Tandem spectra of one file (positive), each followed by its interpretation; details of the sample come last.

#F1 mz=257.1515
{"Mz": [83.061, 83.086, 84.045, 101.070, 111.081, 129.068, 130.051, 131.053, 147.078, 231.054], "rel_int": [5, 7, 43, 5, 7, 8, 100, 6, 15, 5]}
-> Likely formula C12H20N2O4 ([M+H]+, ion C12H21N2O4+). Class: Carboxylic acids and derivatives. Retention time: 179 s.
Peaks:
147.078: C5H11N2O3+ (C7H10O lost)
130.051: C5H8NO3+ (C7H13NO lost)
129.068: C5H9N2O2+ (C7H12O2 lost)
111.081: C7H11O+ (C5H10N2O3 lost)
101.070: C4H9N2O+ (C8H12O3 lost)
84.045: C4H6NO+ (C8H15NO3 lost)
83.086: C6H11+ (C6H10N2O4 lost)
83.061: C4H7N2+ (C8H14O4 lost)
Chance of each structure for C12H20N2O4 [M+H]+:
N(2)-[(2E)-3-methylhex-2-enoyl]-glutamine, CCCC(C)=CC(=O)NC(CCC(N)=O)C(=O)O, p=0.17
5-amino-2-(hept-2-enoylamino)-5-oxopentanoic acid, CCCCC=CC(=O)NC(CCC(N)=O)C(=O)O (in silico), p=0.06
none of these, p=0.77

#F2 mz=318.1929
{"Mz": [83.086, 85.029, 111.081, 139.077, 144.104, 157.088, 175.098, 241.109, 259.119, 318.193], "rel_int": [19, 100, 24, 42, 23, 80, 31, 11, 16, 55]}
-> Level 3: CAR 8:1;O2 | C15H27NO6 | [M+H]+. Retention time: 154 s.
Peaks:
318.193: C15H28NO6+ precursor
259.119: C12H19O6+ (C3H9N lost)
241.109: C12H17O5+ (C3H11NO lost)
175.098: C8H15O4+ (C7H13NO2 lost)
157.088: C8H13O3+ (C7H15NO3 lost)
144.104: C7H14NO2+ (C8H14O4 lost)
139.077: C8H11O2+ (C7H17NO4 lost)
111.081: C7H11O+
85.029: C4H5O2+
83.086: C6H11+

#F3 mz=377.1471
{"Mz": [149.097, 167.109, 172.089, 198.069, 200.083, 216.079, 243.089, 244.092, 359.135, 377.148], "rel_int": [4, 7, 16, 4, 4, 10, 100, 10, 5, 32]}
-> C17H20N4O6, [M+H]+: Riboflavin or an isomer (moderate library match). Cc1cc2nc3c(=O)[nH]c(=O)nc-3n(CC(O)C(O)C(O)CO)c2cc1C. Belongs to Organoheterocyclic compounds > Pteridines and derivatives. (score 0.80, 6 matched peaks). Retention time: 167 s.
Peaks:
377.148: C17H21N4O6+ precursor
359.135: C17H19N4O5+ (H2O lost)
200.083: C11H10N3O+ (C6H11NO5 lost)
172.089: C10H10N3+

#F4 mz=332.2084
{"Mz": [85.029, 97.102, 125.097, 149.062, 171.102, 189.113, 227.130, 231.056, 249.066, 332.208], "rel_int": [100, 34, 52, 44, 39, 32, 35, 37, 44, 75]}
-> Lipid: CAR 9:1;O2 (C16H29NO6, [M+H]+). Only the carbons, unsaturation and extra oxygens of the chain are known. Retention time: 181 s.
Peaks:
332.208: C16H30NO6+ precursor
227.130: C12H19O4+ (C4H11NO2 lost)
189.113: C9H17O4+ (C7H13NO2 lost)
171.102: C9H15O3+ (C7H15NO3 lost)
149.062: C9H9O2+ (C7H21NO4 lost)
125.097: C8H13O+
97.102: C7H13+
85.029: C4H5O2+

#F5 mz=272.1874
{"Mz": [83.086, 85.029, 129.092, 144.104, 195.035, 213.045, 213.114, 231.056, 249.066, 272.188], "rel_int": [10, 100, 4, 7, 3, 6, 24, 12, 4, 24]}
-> CAR 7:1, C14H25NO4, [M+H]+; acylcarnitine by its class-specific fragments. Retention time: 180 s.
Peaks:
272.188: C14H26NO4+ precursor
213.114: C11H17O4+ (C3H9N lost)
144.104: C7H14NO2+ (C7H12O2 lost)
129.092: C7H13O2+ (C7H13NO2 lost)
85.029: C4H5O2+ (C10H21NO2 lost)
83.086: C6H11+ (C8H15NO4 lost)

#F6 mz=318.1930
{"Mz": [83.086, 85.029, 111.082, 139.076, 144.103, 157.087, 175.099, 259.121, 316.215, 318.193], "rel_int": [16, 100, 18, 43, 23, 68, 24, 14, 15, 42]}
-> Lipid: CAR 8:1;O2 (C15H27NO6, [M+H]+). Retention time: 148 s.
Peaks:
318.193: C15H28NO6+ precursor
259.121: C12H19O6+ (C3H9N lost)
175.099: C8H15O4+ (C7H13NO2 lost)
157.087: C8H13O3+ (C7H15NO3 lost)
144.103: C7H14NO2+ (C8H14O4 lost)
139.076: C8H11O2+ (C7H17NO4 lost)
111.082: C7H11O+
85.029: C4H5O2+
83.086: C6H11+

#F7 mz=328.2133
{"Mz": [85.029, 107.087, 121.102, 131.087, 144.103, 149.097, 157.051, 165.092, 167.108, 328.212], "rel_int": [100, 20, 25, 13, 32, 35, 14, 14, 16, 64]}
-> Level 3: CAR 10:2;O | C17H29NO5 | [M+H]+. Retention time: 181 s.
Peaks:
328.212: C17H30NO5+ precursor
167.108: C10H15O2+ (C7H15NO3 lost)
165.092: C10H13O2+ (C7H17NO3 lost)
157.051: C7H9O4+ (C10H21NO lost)
149.097: C10H13O+ (C7H17NO4 lost)
144.103: C7H14NO2+ (C10H16O3 lost)
131.087: C10H11+ (C7H19NO5 lost)
121.102: C9H13+
107.087: C8H11+
85.029: C4H5O2+

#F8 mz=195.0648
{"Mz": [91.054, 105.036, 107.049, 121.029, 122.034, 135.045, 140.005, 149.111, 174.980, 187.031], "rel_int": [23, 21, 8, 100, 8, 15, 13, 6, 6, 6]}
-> Likely formula C8H12O4 ([M+Na]+, ion C8H12NaO4+). Retention time: 161 s.
Peaks:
135.045: C8H7O2+ (H5NaO2 lost)
121.029: C7H5O2+ (CH7NaO2 lost)
105.036: C7H5O+ (CH7NaO3 lost)

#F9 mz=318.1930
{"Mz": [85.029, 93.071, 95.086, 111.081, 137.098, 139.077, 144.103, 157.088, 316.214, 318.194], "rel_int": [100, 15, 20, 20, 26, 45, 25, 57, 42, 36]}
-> CAR 8:1;O2, C15H27NO6, [M+H]+; acylcarnitine by its class-specific fragments. Only the carbons, unsaturation and extra oxygens of the chain are known. Retention time: 146 s.
Peaks:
318.194: C15H28NO6+ precursor
157.088: C8H13O3+ (C7H15NO3 lost)
144.103: C7H14NO2+ (C8H14O4 lost)
139.077: C8H11O2+ (C7H17NO4 lost)
137.098: C9H13O+ (C6H15NO5 lost)
111.081: C7H11O+
95.086: C7H11+
93.071: C7H9+
85.029: C4H5O2+

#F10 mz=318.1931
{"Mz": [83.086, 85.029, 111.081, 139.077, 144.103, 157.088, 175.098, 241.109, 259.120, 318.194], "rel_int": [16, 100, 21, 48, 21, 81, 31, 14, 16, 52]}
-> Fragments are those of a acylcarnitine. Mass fits CAR 8:1;O2, C15H27NO6, as [M+H]+. Retention time: 149 s.
Peaks:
318.194: C15H28NO6+ precursor
259.120: C12H19O6+ (C3H9N lost)
241.109: C12H17O5+ (C3H11NO lost)
175.098: C8H15O4+ (C7H13NO2 lost)
157.088: C8H13O3+ (C7H15NO3 lost)
144.103: C7H14NO2+ (C8H14O4 lost)
139.077: C8H11O2+ (C7H17NO4 lost)
111.081: C7H11O+
85.029: C4H5O2+
83.086: C6H11+

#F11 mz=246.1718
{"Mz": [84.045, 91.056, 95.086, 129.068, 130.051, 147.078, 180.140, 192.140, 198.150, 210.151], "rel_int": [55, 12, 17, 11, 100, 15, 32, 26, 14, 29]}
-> Ion formula C12H24NO4+; adduct and structure open. Retention time: 156 s.
Peaks:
210.151: C12H20NO2+ (2 H2O lost)
198.150: C11H20NO2+ (CH4O2 lost)
192.140: C12H18NO+ (3 H2O lost)
180.140: C11H18NO+ (CH6O3 lost)
130.051: C5H8NO3+ (C7H16O lost)
95.086: C7H11+ (C5H13NO4 lost)
91.056: C7H7+ (C5H17NO4 lost)
84.045: C4H6NO+ (C8H18O3 lost)

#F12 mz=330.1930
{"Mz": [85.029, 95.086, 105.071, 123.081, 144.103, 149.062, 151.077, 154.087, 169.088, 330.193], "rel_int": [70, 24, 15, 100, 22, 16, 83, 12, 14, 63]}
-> Level 3: CAR 9:2;O2 | C16H27NO6 | [M+H]+. Retention time: 161 s.
Peaks:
330.193: C16H28NO6+ precursor
169.088: C9H13O3+ (C7H15NO3 lost)
154.087: C8H12NO2+ (C8H16O4 lost)
151.077: C9H11O2+ (C7H17NO4 lost)
149.062: C9H9O2+ (C7H19NO4 lost)
144.103: C7H14NO2+ (C9H14O4 lost)
123.081: C8H11O+
105.071: C8H9+
95.086: C7H11+
85.029: C4H5O2+

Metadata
Organism or sample type: Homo sapiens
Instrument: impact
Sample metadata: method: C18 RP-UHPLC, positive mode, Bruker Maxis Impact; material: Urine; clinical group: type 1 diabetes
Study: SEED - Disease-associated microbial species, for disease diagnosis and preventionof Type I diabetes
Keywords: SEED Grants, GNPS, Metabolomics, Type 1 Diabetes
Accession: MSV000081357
